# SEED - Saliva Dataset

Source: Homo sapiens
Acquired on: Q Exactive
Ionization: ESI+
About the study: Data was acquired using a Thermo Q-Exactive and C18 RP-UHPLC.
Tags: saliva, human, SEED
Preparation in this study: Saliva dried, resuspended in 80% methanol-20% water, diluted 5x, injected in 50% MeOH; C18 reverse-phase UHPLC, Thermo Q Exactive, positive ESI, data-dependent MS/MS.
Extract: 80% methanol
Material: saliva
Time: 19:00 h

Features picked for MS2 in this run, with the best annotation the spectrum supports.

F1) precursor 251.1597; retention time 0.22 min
mz 70.0654, height 6, annotation C4H8N+
mz 72.0811, height 100, annotation C4H10N+
mz 84.0809, height 8, annotation C5H10N+
mz 89.1073, height 5, annotation C4H13N2+
mz 144.1021, height 3
mz 154.0864, height 3
mz 162.0759, height 3
mz 167.1180, height 2
mz 198.1125, height 33, annotation C10H16NO3+ (2 H2O + NH3 lost)
mz 215.1392, height 19, annotation C10H19N2O3+ (2 H2O lost)
mz 216.1232, height 31, annotation C10H18NO4+ (H2O + NH3 lost)
mz 233.1496, height 11, annotation C10H21N2O4+ (H2O lost)
mz 234.1334, height 8, annotation C10H20NO5+ (NH3 lost)
mz 251.1601, height 48, annotation C10H23N2O5+ precursor
Result: Ion C10H23N2O5+, likely [M+H]+ of C10H22N2O5; structure open. (p = 1.00).
Possible structures for C10H22N2O5 [M+H]+ (probability): NCCCCNCC(=O)C(O)C(O)C(O)CO (in silico), p=0.05; NCCCCNC1C(O)OC(CO)C(O)C1O (in silico), p=0.04; NCCCCNCC1(O)OC(CO)C(O)C1O (in silico), p=0.04; NCCCCNC(C=O)C(O)C(O)C(O)CO (in silico), p=0.03; not listed, p=0.84

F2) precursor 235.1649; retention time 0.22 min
mz 70.0655, height 12, annotation C4H8N+
mz 72.0811, height 100, annotation C4H10N+
mz 84.0809, height 11, annotation C5H10N+
mz 86.0966, height 4
mz 89.1074, height 5, annotation C4H13N2+
mz 144.1020, height 4
mz 164.1067, height 4, annotation C10H14NO+ (H9NO3 lost)
mz 172.9523, height 5
mz 182.1176, height 31, annotation C10H16NO2+ (2 H2O + NH3 lost)
mz 199.1441, height 24, annotation C10H19N2O2+ (2 H2O lost)
mz 200.1282, height 32, annotation C10H18NO3+ (H2O + NH3 lost)
mz 217.1549, height 12, annotation C10H21N2O3+ (H2O lost)
mz 218.1390, height 8, annotation C10H20NO4+ (NH3 lost)
mz 235.1654, height 26, annotation C10H23N2O4+ precursor
Result: Ion C10H23N2O4+, likely [M+H]+ of C10H22N2O4; structure open. Likely class: Organooxygen compounds. (p = 0.99).
Possible structures for C10H22N2O4 [M+H]+ (probability): CC(O)C(O)C(O)C(=O)CNCCCCN (in silico), p=0.06; CC1OC(O)C(NCCCCN)C(O)C1O (in silico), p=0.06; CC1OC(NCCCCN)C(O)C(O)C1O (in silico), p=0.03; not listed, p=0.85

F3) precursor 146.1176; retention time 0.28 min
mz 60.0812, height 45, annotation C3H10N+ (C4H6O2 lost)
mz 69.0702, height 2
mz 72.0447, height 5, annotation C3H6NO+ (C4H10O lost)
mz 72.0810, height 3
mz 84.0809, height 44, annotation C5H10N+ (C2H6O2 lost)
mz 86.0965, height 27, annotation C5H12N+ (C2H4O2 lost)
mz 87.0441, height 89, annotation C4H7O2+ (C3H9N lost)
mz 87.0997, height 4
mz 101.0167, height 2
mz 119.0491, height 3
mz 128.1070, height 16, annotation C7H14NO+ (H2O lost)
mz 129.1105, height 3
mz 130.0863, height 16, annotation C6H12NO2+ (CH4 lost)
mz 146.1176, height 100, annotation C7H16NO2+ precursor
Result: Composition C7H16NO2+; not identified further. (p = 1.00)

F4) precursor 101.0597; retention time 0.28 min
mz 53.0391, height 2
mz 55.0547, height 100, annotation C4H7+ (CH2O2 lost)
mz 56.0499, height 55
mz 57.0339, height 3
mz 57.0532, height 4
mz 59.0495, height 31, annotation C3H7O+ (C2H2O lost)
mz 72.0810, height 8
mz 82.0652, height 2
mz 83.0492, height 16, annotation C5H7O+ (H2O lost)
mz 84.0808, height 1
mz 101.0596, height 36, annotation C5H9O2+ precursor
Result: Ion C5H9O2+, likely [M+H]+ of C5H8O2; structure open. (p = 0.98).
Possible structures for C5H8O2 [M+H]+ (probability): 5-valerolactone, O=C1CCCCO1, p=0.25; 4-pentenoic acid, C=CCCC(=O)O, p=0.05; Gamma-Valerolactone, CC1CCC(=O)O1, p=0.05; Glutaraldehyde, O=CCCCC=O, p=0.03; not listed, p=0.62

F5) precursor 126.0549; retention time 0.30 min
mz 72.0559, height 4
mz 80.0497, height 4, annotation C5H6N+ (CH2O2 lost)
mz 81.0449, height 2
mz 83.0606, height 2
mz 84.0445, height 6, annotation C4H6NO+ (C2H2O lost)
mz 84.0557, height 3
mz 84.0809, height 6
mz 84.9598, height 5
mz 107.0605, height 2
mz 108.0114, height 11
mz 108.0444, height 50, annotation C6H6NO+ (H2O lost)
mz 109.0478, height 2
mz 109.0760, height 21
mz 126.0550, height 100, annotation C6H8NO2+ precursor
Result: Ion C6H8NO2+, likely [M+H]+ of C6H7NO2; structure open. (p = 0.97).
Possible structures for C6H7NO2 [M+H]+ (probability): 4-Aminocatechol, Nc1ccc(O)c(O)c1, p=0.08; 4-iminocyclohexa-1,5-diene-1,3-diol, N=C1C=CC(O)=CC1O, p=0.04; not listed, p=0.88

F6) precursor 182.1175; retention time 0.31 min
mz 72.0811, height 73, annotation C4H10N+
mz 82.0653, height 52, annotation C5H8N+
mz 86.0965, height 85, annotation C5H12N+ (C5H4O2 lost)
mz 97.0761, height 57
mz 111.0918, height 50
mz 119.0493, height 29, annotation C8H7O+ (C2H9NO lost)
mz 123.0441, height 33, annotation C7H7O2+ (C3H9N lost)
mz 136.0758, height 100, annotation C8H10NO+ (C2H6O lost)
mz 147.0440, height 16
mz 164.0706, height 18
mz 165.0545, height 32
mz 165.1021, height 24
mz 165.1386, height 39
mz 182.1174, height 76, annotation C10H16NO2+ precursor
Result: Composition C10H16NO2+; not identified further. (p = 1.00)

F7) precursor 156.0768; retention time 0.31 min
mz 83.0605, height 4, annotation C4H7N2+ (C2H3NO2 lost)
mz 93.0447, height 3, annotation C5H5N2+ (CH5NO2 lost)
mz 95.0604, height 17, annotation C5H7N2+ (CH3NO2 lost)
mz 109.0761, height 5
mz 110.0713, height 100, annotation C5H8N3+ (CH2O2 lost)
mz 111.0552, height 3
mz 111.0745, height 3
mz 112.0756, height 3
mz 137.0710, height 14
mz 138.0554, height 3
mz 138.0749, height 2
mz 138.0912, height 2
mz 139.0866, height 10
mz 156.0764, height 16, annotation C6H10N3O2+ precursor
Result: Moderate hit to histidine, NC(Cc1cnc[nH]1)C(=O)O; C6H9N3O2 as [M+H]+. The formula is firmer than the structure.

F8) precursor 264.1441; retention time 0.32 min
mz 70.0655, height 6
mz 84.0809, height 8, annotation C5H10N+
mz 100.0757, height 9, annotation C5H10NO+
mz 101.0597, height 10
mz 112.0757, height 9, annotation C6H10NO+
mz 130.0863, height 11, annotation C6H12NO2+
mz 131.0814, height 5
mz 142.0863, height 8, annotation C7H12NO2+
mz 204.0866, height 5
mz 210.1125, height 18, annotation C11H16NO3+ (3 H2O lost)
mz 228.1232, height 19, annotation C11H18NO4+ (2 H2O lost)
mz 246.1336, height 100, annotation C11H20NO5+ (H2O lost)
mz 247.1369, height 6
mz 264.1455, height 10, annotation C11H22NO6+ precursor
Result: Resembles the [M+H]+ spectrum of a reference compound (CC(CO)NC(C=O)C(O)C(O)C(O)CO, m/z 238.1285); the precursor differs by +C2H2. Ion C11H22NO6+, neutral C11H21NO6. Treat the relationship as a lead only.

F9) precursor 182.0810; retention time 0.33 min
mz 72.0810, height 1
mz 86.0965, height 1
mz 91.0542, height 9, annotation C7H7+ (C2H5NO3 lost)
mz 95.0491, height 3, annotation C6H7O+ (C3H5NO2 lost)
mz 111.0917, height 1
mz 119.0492, height 24, annotation C8H7O+ (CH5NO2 lost)
mz 123.0440, height 39, annotation C7H7O2+ (C2H5NO lost)
mz 124.0473, height 2
mz 136.0757, height 100, annotation C8H10NO+ (CH2O2 lost)
mz 137.0792, height 5
mz 147.0440, height 19, annotation C9H7O2+ (H2O + NH3 lost)
mz 165.0547, height 36, annotation C9H9O3+ (NH3 lost)
mz 166.0581, height 2
mz 182.0809, height 6, annotation C9H12NO3+ precursor
Result: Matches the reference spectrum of Tyrosine. Formula C9H11NO3, ion [M+H]+, structure NC(Cc1ccc(O)cc1)C(=O)O.

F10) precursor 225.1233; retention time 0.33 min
mz 70.0655, height 3, annotation C4H8N+
mz 72.0811, height 4, annotation C4H10N+
mz 83.0605, height 16, annotation C4H7N2+
mz 84.0809, height 5, annotation C5H10N+
mz 86.0965, height 4, annotation C5H12N+
mz 116.0706, height 3, annotation C5H10NO2+
mz 125.0706, height 2, annotation C6H9N2O+
mz 129.0658, height 4, annotation C5H9N2O2+ (C6H8O lost)
mz 135.0918, height 2, annotation C8H11N2+ (C3H6O3 lost)
mz 165.1023, height 23, annotation C9H13N2O+ (C2H4O2 lost)
mz 179.1182, height 3, annotation C10H15N2O+ (CH2O2 lost)
mz 206.1288, height 7
mz 207.1131, height 13, annotation C11H15N2O2+ (H2O lost)
mz 225.1235, height 100, annotation C11H17N2O3+ precursor
Result: Ion C11H17N2O3+, likely [M+H]+ of C11H16N2O3; structure open. (p = 0.81)

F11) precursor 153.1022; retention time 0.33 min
mz 70.0655, height 6, annotation C4H8N+ (C4H5NO lost)
mz 95.0604, height 10, annotation C5H7N2+ (C3H6O lost)
mz 108.0446, height 5, annotation C6H6NO+ (C2H7N lost)
mz 109.0760, height 11, annotation C6H9N2+ (C2H4O lost)
mz 110.0602, height 5, annotation C6H8NO+ (C2H5N lost)
mz 123.0918, height 7, annotation C7H11N2+ (CH2O lost)
mz 126.0550, height 15
mz 134.0601, height 11
mz 135.0553, height 6
mz 135.0916, height 26, annotation C8H11N2+ (H2O lost)
mz 136.0394, height 5
mz 136.0758, height 11, annotation C8H10NO+ (NH3 lost)
mz 136.0868, height 5
mz 153.1023, height 100, annotation C8H13N2O+ precursor
Result: Composition C8H13N2O+; not identified further. (p = 0.94)

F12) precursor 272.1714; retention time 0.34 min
mz 60.0560, height 13
mz 70.0655, height 85, annotation C4H8N+
mz 72.0812, height 20, annotation C4H10N+
mz 84.0444, height 15, annotation C4H6NO+
mz 84.0809, height 44, annotation C5H10N+
mz 86.0966, height 12, annotation C5H12N+
mz 112.0872, height 11, annotation C5H10N3+
mz 116.0708, height 31, annotation C5H10NO2+
mz 175.1193, height 38, annotation C6H15N4O2+ (C5H7NO lost)
mz 195.1130, height 12, annotation C10H15N2O2+ (CH7N3O lost)
mz 211.1080, height 11, annotation C10H15N2O3+ (CH7N3 lost)
mz 213.1236, height 19, annotation C10H17N2O3+ (CH5N3 lost)
mz 255.1363, height 23
mz 272.1733, height 100, annotation C11H22N5O3+ precursor
Result: Ion C11H22N5O3+, likely [M+H]+ of C11H21N5O3; structure open. Likely class: Carboxylic acids and derivatives. (p = 0.92).
Possible structures for C11H21N5O3 [M+H]+ (probability): NC(N)=NCCCC(N)C(=O)N1CCCC1C(=O)O, p=0.10; Prolylarginine, N=C(N)NCCCC(NC(=O)C1CCCN1)C(=O)O, p=0.04; not listed, p=0.86

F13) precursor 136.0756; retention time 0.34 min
mz 91.0542, height 100, annotation C7H7+ (CH3NO lost)
mz 92.0575, height 4
mz 107.0490, height 3
mz 109.0647, height 3
mz 118.0650, height 4, annotation C8H8N+ (H2O lost)
mz 119.0491, height 59, annotation C8H7O+ (NH3 lost)
mz 120.0524, height 3
mz 136.0756, height 66, annotation C8H10NO+ precursor
Result: Composition C8H10NO+; not identified further. May be an in-source fragment. (p = 1.00)

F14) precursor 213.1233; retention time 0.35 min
mz 70.0654, height 100, annotation C4H8N+
mz 71.0687, height 2
mz 84.0809, height 2
mz 116.0706, height 27, annotation C5H10NO2+ (C5H7NO lost)
mz 195.1126, height 2
mz 213.1234, height 39, annotation C10H17N2O3+ precursor
Result: Composition C10H17N2O3+; not identified further. (p = 1.00)

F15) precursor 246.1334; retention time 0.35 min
mz 84.0809, height 14, annotation C5H10N+
mz 86.0965, height 8, annotation C5H12N+
mz 100.0757, height 17, annotation C5H10NO+
mz 101.0598, height 22, annotation C5H9O2+
mz 102.0914, height 10, annotation C5H12NO+
mz 111.0440, height 8, annotation C6H7O2+
mz 112.0757, height 16, annotation C6H10NO+
mz 128.0706, height 9, annotation C6H10NO2+
mz 130.0863, height 15, annotation C6H12NO2+
mz 142.0863, height 15, annotation C7H12NO2+
mz 192.1019, height 8, annotation C11H14NO2+ (3 H2O lost)
mz 210.1125, height 33, annotation C11H16NO3+ (2 H2O lost)
mz 228.1230, height 24, annotation C11H18NO4+ (H2O lost)
mz 246.1336, height 100, annotation C11H20NO5+ precursor
Result: Composition C11H20NO5+; not identified further. (p = 0.99)

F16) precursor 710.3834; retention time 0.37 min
mz 60.0448, height 6, annotation C2H6NO+
mz 70.0655, height 100, annotation C4H8N+
mz 126.0546, height 8, annotation C6H8NO2+
mz 129.1023, height 54, annotation C6H13N2O+
mz 147.0766, height 17, annotation C5H11N2O3+
mz 157.0973, height 97, annotation C7H13N2O2+
mz 185.0922, height 42, annotation C8H13N2O3+
mz 186.1236, height 25, annotation C8H16N3O2+
mz 244.1294, height 26
mz 264.1345, height 12, annotation C13H18N3O3+
mz 282.1453, height 6
mz 283.1764, height 35
mz 380.2298, height 19
mz 467.2613, height 12
Result: Ion C31H52N9O10+, likely [M+H]+ of C31H51N9O10; structure open. Likely class: Polypeptides. (p = 0.98).
Possible structures for C31H51N9O10 [M+H]+ (probability): NCCCCC(NC(=O)CNC(=O)C1CCCN1C(=O)C1CCCN1C(=O)C(N)CO)C(=O)N1CCCC1C(=O)NC(CCC(N)=O)C(=O)O (in silico), p=0.13; not listed, p=0.87

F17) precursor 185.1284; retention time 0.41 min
mz 60.0449, height 13, annotation C2H6NO+
mz 70.0655, height 51, annotation C4H8N+
mz 84.0809, height 7, annotation C5H10N+
mz 109.0762, height 5, annotation C6H9N2+ (C3H8O2 lost)
mz 110.0714, height 10
mz 123.0917, height 7, annotation C7H11N2+ (C2H6O2 lost)
mz 125.0712, height 6, annotation C6H9N2O+ (C3H8O lost)
mz 149.0712, height 8
mz 149.1076, height 11, annotation C9H13N2+ (2 H2O lost)
mz 157.0970, height 9, annotation C7H13N2O2+ (C2H4 lost)
mz 167.0813, height 12
mz 167.1180, height 44, annotation C9H15N2O+ (H2O lost)
mz 168.1018, height 7, annotation C9H14NO2+ (NH3 lost)
mz 185.1284, height 100, annotation C9H17N2O2+ precursor
Result: Composition C9H17N2O2+; not identified further. (p = 0.97)

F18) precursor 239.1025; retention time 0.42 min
mz 70.0654, height 19, annotation C4H8N+
mz 84.0445, height 14
mz 119.0493, height 6, annotation C8H7O+
mz 123.0441, height 8, annotation C7H7O2+
mz 127.0868, height 6
mz 136.0758, height 100, annotation C8H10NO+
mz 139.0866, height 8
mz 147.0442, height 6, annotation C9H7O2+ (C2H8N2O2 lost)
mz 155.0814, height 7
mz 165.0547, height 46, annotation C9H9O3+ (C2H6N2O lost)
mz 182.0813, height 49, annotation C9H12NO3+ (C2H3NO lost)
mz 193.0972, height 29, annotation C10H13N2O2+ (CH2O2 lost)
mz 221.0928, height 6, annotation C11H13N2O3+ (H2O lost)
mz 239.1027, height 20, annotation C11H15N2O4+ precursor
Result: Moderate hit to Gly-Tyr, NCC(=O)NC(Cc1ccc(O)cc1)C(=O)O; C11H14N2O4 as [M+H]+. The formula is firmer than the structure.

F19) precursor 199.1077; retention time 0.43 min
mz 70.0655, height 21, annotation C4H8N+
mz 74.0968, height 15, annotation C4H12N+
mz 84.0810, height 11, annotation C5H10N+
mz 109.0761, height 12, annotation C6H9N2+ (C3H6O3 lost)
mz 121.0761, height 20, annotation C7H9N2+ (C2H6O3 lost)
mz 123.0921, height 12, annotation C7H11N2+ (C2H4O3 lost)
mz 135.0916, height 17, annotation C8H11N2+ (CH2O2 + H2O lost)
mz 153.1023, height 34, annotation C8H13N2O+ (CH2O2 lost)
mz 163.0867, height 47, annotation C9H11N2O+ (2 H2O lost)
mz 167.0817, height 12, annotation C8H11N2O2+ (CH4O lost)
mz 181.0972, height 56, annotation C9H13N2O2+ (H2O lost)
mz 181.1331, height 30
mz 182.1174, height 24
mz 199.1078, height 100, annotation C9H15N2O3+ precursor
Result: Composition C9H15N2O3+; not identified further. (p = 0.99)

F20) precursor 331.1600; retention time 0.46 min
mz 70.0655, height 100, annotation C4H8N+
mz 72.0811, height 6, annotation C4H10N+
mz 84.0446, height 13, annotation C4H6NO+
mz 84.0810, height 9, annotation C5H10N+
mz 86.0964, height 17, annotation C5H12N+
mz 101.0710, height 7, annotation C4H9N2O+
mz 110.0711, height 15, annotation C5H8N3+
mz 127.0868, height 12, annotation C6H11N2O+
mz 130.0500, height 21, annotation C5H8NO3+
mz 147.0764, height 48, annotation C5H11N2O3+
mz 157.0974, height 52, annotation C7H13N2O2+
mz 185.0917, height 29, annotation C8H13N2O3+
mz 244.1293, height 58, annotation C10H18N3O4+ (C3H5NO2 lost)
mz 331.1559, height 12
Result: Ion C13H23N4O6+, likely [M+H]+ of C13H22N4O6; structure open. (p = 1.00).
Possible structures for C13H22N4O6 [M+H]+ (probability): Ser-Pro-Gln, NC(=O)CCC(NC(=O)C1CCCN1C(=O)C(N)CO)C(=O)O, p=0.49; not listed, p=0.51
